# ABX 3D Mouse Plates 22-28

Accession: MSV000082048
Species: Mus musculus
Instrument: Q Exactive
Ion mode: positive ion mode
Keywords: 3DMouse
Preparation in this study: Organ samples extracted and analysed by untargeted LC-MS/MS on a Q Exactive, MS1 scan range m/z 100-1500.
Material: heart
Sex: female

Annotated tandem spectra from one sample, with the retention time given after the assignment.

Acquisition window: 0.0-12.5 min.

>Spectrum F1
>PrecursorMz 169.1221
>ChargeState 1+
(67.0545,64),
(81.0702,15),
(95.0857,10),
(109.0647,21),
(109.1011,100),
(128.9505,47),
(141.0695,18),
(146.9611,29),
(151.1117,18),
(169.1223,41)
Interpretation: The ion is C10H17O2+. It comes off at 3.7 min.
Fragment ions: m/z 67.0545 C5H7+; m/z 81.0702 C6H9+ (loss of C4H8O2); m/z 95.0857 C7H11+ (loss of C3H6O2); m/z 109.0647 C7H9O+ (loss of C3H8O); m/z 109.1011 C8H13+ (loss of C2H4O2); m/z 151.1117 C10H15O+ (loss of H2O); m/z 169.1223 C10H17O2+ precursor

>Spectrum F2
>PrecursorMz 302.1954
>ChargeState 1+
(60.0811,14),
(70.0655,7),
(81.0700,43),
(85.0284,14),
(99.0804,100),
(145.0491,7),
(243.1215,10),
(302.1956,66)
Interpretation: Ion C15H28NO5+, likely [M+H]+ of C15H27NO5; structure open. It comes off at 2.4 min.
Possible structures for C15H27NO5 [M+H]+ (probability): 12% CC1CCCC(CC(=O)OC(CC(=O)[O-])C[N+](C)(C)C)O1 (in silico); 3% CCC1CCC(CC(=O)OC(CC(=O)[O-])C[N+](C)(C)C)O1 (in silico); 85% none of these
Fragment ions: m/z 60.0811 C3H10N+; m/z 70.0655 C4H8N+; m/z 81.0700 C6H9+; m/z 85.0284 C4H5O2+; m/z 99.0804 C6H11O+; m/z 145.0491 C6H9O4+; m/z 243.1215 C12H19O5+ (loss of C3H9N); m/z 302.1956 C15H28NO5+ precursor

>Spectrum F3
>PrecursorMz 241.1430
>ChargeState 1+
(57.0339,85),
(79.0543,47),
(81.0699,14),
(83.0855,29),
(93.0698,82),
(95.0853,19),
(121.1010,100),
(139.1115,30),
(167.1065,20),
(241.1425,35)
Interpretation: The ion is C13H21O4+. It comes off at 3.5 min.
Fragment ions: m/z 57.0339 C3H5O+; m/z 79.0543 C6H7+; m/z 81.0699 C6H9+; m/z 83.0855 C6H11+; m/z 93.0698 C7H9+; m/z 95.0853 C7H11+; m/z 121.1010 C9H13+; m/z 139.1115 C9H15O+; m/z 167.1065 C10H15O2+ (loss of C3H6O2); m/z 241.1425 C13H21O4+ precursor

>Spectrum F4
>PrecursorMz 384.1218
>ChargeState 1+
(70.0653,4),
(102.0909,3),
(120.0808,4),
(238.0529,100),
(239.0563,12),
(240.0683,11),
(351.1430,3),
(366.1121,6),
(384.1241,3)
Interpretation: Ion C16H22N3O6S+, likely [M+H]+ of C16H21N3O6S; structure open. It comes off at 2.6 min.
Fragment ions: m/z 120.0808 C8H10N+; m/z 238.0529 C11H12NO3S+; m/z 240.0683 C11H14NO3S+; m/z 366.1121 C16H20N3O5S+ (loss of H2O); m/z 384.1241 C16H22N3O6S+ precursor

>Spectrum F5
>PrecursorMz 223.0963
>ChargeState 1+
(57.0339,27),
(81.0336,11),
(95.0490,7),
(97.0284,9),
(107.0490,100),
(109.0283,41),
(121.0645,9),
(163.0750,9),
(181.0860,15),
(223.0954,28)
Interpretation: The ion is C12H15O4+. It comes off at 3.1 min.
Fragment ions: m/z 57.0339 C3H5O+; m/z 81.0336 C5H5O+; m/z 95.0490 C6H7O+; m/z 97.0284 C5H5O2+; m/z 107.0490 C7H7O+; m/z 109.0283 C6H5O2+; m/z 121.0645 C8H9O+; m/z 163.0750 C10H11O2+ (loss of C2H4O2); m/z 181.0860 C10H13O3+ (loss of C2H2O); m/z 223.0954 C12H15O4+ precursor

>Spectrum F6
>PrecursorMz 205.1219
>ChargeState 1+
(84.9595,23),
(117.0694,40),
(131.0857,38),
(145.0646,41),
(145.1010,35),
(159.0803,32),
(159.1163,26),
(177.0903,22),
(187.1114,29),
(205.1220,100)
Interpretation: The ion is C13H17O2+. It comes off at 3.3 min.
Fragment ions: m/z 117.0694 C9H9+ (loss of C4H8O2); m/z 131.0857 C10H11+ (loss of C3H6O2); m/z 145.0646 C10H9O+ (loss of C3H8O); m/z 145.1010 C11H13+ (loss of C2H4O2); m/z 159.0803 C11H11O+ (loss of C2H6O); m/z 159.1163 C12H15+ (loss of CH2O2); m/z 177.0903 C11H13O2+ (loss of C2H4); m/z 187.1114 C13H15O+ (loss of H2O); m/z 205.1220 C13H17O2+ precursor

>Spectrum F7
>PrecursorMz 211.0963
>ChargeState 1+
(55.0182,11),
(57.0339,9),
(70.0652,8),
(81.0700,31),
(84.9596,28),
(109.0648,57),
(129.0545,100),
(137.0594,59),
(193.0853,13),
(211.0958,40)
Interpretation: The ion is C11H15O4+. It comes off at 2.4 min.
Fragment ions: m/z 55.0182 C3H3O+; m/z 57.0339 C3H5O+; m/z 81.0700 C6H9+; m/z 109.0648 C7H9O+; m/z 129.0545 C6H9O3+ (loss of C5H6O); m/z 137.0594 C8H9O2+ (loss of C3H6O2); m/z 193.0853 C11H13O3+ (loss of H2O); m/z 211.0958 C11H15O4+ precursor

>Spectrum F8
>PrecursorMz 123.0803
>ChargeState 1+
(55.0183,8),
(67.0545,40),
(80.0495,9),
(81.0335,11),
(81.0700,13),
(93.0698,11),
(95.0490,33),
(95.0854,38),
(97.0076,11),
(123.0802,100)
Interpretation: The ion is C8H11O+. It comes off at 2.4 min.
Fragment ions: m/z 55.0183 C3H3O+ (loss of C5H8); m/z 67.0545 C5H7+ (loss of C3H4O); m/z 81.0335 C5H5O+ (loss of C3H6); m/z 81.0700 C6H9+ (loss of C2H2O); m/z 93.0698 C7H9+ (loss of CH2O); m/z 95.0490 C6H7O+ (loss of C2H4); m/z 95.0854 C7H11+ (loss of CO); m/z 123.0802 C8H11O+ precursor

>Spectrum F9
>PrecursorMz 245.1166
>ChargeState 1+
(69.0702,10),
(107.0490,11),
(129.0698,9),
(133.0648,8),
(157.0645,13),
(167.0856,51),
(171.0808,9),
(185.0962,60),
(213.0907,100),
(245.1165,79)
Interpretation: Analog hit: 2,6-Dimethoxy-4-methylphenol | COc1cc(C)cc(OC)c1O | [M+H]+ | delta +76.0313 | +C6H4. 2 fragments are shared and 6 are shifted. Likely C15H16O3, observed as [M+H]+. The link is tentative. It comes off at 3.6 min.
Fragment ions: m/z 107.0490 C7H7O+; m/z 129.0698 C10H9+; m/z 167.0856 C13H11+ (loss of C2H6O3); m/z 171.0808 C12H11O+ (loss of C3H6O2); m/z 185.0962 C13H13O+ (loss of C2H4O2); m/z 213.0907 C14H13O2+ (loss of CH4O); m/z 245.1165 C15H17O3+ precursor

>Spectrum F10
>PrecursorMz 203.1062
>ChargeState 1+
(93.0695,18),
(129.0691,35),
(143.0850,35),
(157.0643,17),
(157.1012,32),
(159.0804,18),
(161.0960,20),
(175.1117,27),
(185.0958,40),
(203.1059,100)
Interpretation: The ion is C13H15O2+. It comes off at 3.3 min.
Fragment ions: m/z 93.0695 C7H9+; m/z 129.0691 C10H9+ (loss of C3H6O2); m/z 143.0850 C11H11+ (loss of C2H4O2); m/z 157.0643 C11H9O+ (loss of C2H6O); m/z 157.1012 C12H13+ (loss of CH2O2); m/z 159.0804 C11H11O+ (loss of C2H4O); m/z 161.0960 C11H13O+ (loss of C2H2O); m/z 175.1117 C12H15O+ (loss of CO); m/z 185.0958 C13H13O+ (loss of H2O); m/z 203.1059 C13H15O2+ precursor

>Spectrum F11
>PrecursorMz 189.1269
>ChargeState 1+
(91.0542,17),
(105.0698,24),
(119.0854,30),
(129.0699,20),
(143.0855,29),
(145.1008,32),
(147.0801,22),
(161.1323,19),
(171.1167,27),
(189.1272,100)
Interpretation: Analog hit: Dihydrojasmonic Acid | CCCCCC1C(=O)CCC1CC(=O)O | [M+H-2H2O]+ | delta +12.0000 | +C. 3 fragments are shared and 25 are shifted. That gives C13H17O+. The formula is firmer than the structure. It comes off at 3.6 min.
Fragment ions: m/z 91.0542 C7H7+ (loss of C6H10O); m/z 105.0698 C8H9+ (loss of C5H8O); m/z 119.0854 C9H11+ (loss of C4H6O); m/z 129.0699 C10H9+ (loss of C3H8O); m/z 143.0855 C11H11+ (loss of C2H6O); m/z 145.1008 C11H13+ (loss of C2H4O); m/z 147.0801 C10H11O+ (loss of C3H6); m/z 161.1323 C12H17+ (loss of CO); m/z 171.1167 C13H15+ (loss of H2O); m/z 189.1272 C13H17O+ precursor
